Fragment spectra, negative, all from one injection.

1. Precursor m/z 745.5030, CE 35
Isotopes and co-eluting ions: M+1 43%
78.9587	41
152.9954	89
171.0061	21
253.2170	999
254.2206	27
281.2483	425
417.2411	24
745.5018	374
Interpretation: Head-group and chain ions give phosphatidylglycerol (or its isomer BMP): PG 16:1_18:1, C40H75O10P, [M-H]-. RT = 1.1 min.
Peak assignments: 78.9587 O3P- | 152.9954 C3H6O5P- | 253.2170 C16H29O2- | 281.2483 C18H33O2- | 745.5018 C40H74O10P- precursor

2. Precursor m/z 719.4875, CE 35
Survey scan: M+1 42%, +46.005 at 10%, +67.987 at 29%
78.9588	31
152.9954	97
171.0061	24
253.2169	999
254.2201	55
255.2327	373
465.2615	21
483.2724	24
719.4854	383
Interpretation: PG 16:0_16:1, C38H73O10P, [M-H]-; phosphatidylglycerol (or its isomer BMP) by its class-specific fragments. RT = 1.1 min.
Peak assignments: 152.9954 C3H6O5P- | 253.2169 C16H29O2- | 255.2327 C16H31O2- | 719.4854 C38H72O10P- precursor

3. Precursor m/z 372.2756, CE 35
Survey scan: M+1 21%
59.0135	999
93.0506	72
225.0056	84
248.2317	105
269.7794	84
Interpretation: Ion formula C20H38NO5-; adduct and structure open. RT = 1.1 min.
Peak assignments: 59.0135 C2H3O2-

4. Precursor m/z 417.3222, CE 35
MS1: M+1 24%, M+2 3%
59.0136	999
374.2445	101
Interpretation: Ion formula C23H45O6-; adduct and structure open. RT = 1.1 min.
Peak assignments: 59.0136 C2H3O2-

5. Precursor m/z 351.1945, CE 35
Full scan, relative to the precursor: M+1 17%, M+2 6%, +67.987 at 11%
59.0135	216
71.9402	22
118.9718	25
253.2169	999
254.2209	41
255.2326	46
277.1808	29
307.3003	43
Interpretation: Formula C16H33O6P ([M-H]-), rings plus double bonds: 1. No structure assigned. RT = 1.2 min.
Peak assignments: 59.0135 C2H3O2- | 253.2169 C16H29O2- (loss of H3PO4) | 255.2326 C16H31O2- (loss of HO4P)

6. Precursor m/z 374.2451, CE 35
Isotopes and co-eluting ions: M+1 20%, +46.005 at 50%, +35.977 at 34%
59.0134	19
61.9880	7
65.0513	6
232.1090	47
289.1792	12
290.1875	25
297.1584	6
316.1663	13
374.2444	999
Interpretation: Ion formula C21H32N3O3-; adduct and structure open. Class: Benzene and substituted derivatives. RT = 1.2 min.
Peak assignments: 59.0134 C2H3O2- | 232.1090 C12H14N3O2- (loss of C9H18O) | 289.1792 C18H25O3- (loss of C3H7N3) | 290.1875 C18H26O3-• | 316.1663 C17H22N3O3- (loss of C4H10) | 374.2444 C21H32N3O3- precursor

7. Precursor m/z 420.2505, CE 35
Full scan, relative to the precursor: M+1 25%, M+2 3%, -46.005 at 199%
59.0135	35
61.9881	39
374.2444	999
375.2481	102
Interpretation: Tentative composition C22H34N3O5-. RT = 1.2 min.
Peak assignments: 374.2444 C21H32N3O3- (loss of CH2O2)

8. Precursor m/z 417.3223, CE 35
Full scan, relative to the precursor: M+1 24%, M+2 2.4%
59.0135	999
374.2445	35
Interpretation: Ion formula C23H45O6-; adduct and structure open. RT = 1.2 min.
Peak assignments: 59.0135 C2H3O2-

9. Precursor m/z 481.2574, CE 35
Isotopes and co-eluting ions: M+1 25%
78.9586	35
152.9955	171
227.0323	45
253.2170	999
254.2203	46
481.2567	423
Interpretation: LPG 16:1, C22H43O9P, [M-H]-; lysophosphatidylglycerol by its class-specific fragments. RT = 1.3 min.
Peak assignments: 152.9955 C3H6O5P- | 227.0323 C6H12O7P- | 253.2170 C16H29O2- | 481.2567 C22H42O9P- precursor

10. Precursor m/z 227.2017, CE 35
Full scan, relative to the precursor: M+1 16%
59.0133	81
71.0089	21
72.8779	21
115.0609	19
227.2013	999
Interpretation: Ion formula C14H27O2-; adduct and structure open. Possibly formed in the source. RT = 1.3 min.
Peak assignments: 59.0133 C2H3O2- (loss of C12H24) | 227.2013 C14H27O2- precursor

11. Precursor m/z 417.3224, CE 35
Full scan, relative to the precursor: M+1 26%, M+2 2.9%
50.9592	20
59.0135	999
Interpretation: Ion formula C23H45O6-; adduct and structure open. RT = 1.4 min.
Peak assignments: 59.0135 C2H3O2-

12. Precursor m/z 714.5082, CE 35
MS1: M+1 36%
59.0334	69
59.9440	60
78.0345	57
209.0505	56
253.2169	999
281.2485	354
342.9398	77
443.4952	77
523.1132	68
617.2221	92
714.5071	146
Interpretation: Ion C39H73NO8P-, likely [M-H]- of C39H74NO8P; structure open. Class: Glycerophospholipids. RT = 1.4 min.
Peak assignments: 78.0345 C5H4N- | 253.2169 C16H29O2- | 281.2485 C18H33O2- | 714.5071 C39H73NO8P- precursor

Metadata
Source: Vibrio cholerae
MS platform: Thermo Fusion Orbitrap
Study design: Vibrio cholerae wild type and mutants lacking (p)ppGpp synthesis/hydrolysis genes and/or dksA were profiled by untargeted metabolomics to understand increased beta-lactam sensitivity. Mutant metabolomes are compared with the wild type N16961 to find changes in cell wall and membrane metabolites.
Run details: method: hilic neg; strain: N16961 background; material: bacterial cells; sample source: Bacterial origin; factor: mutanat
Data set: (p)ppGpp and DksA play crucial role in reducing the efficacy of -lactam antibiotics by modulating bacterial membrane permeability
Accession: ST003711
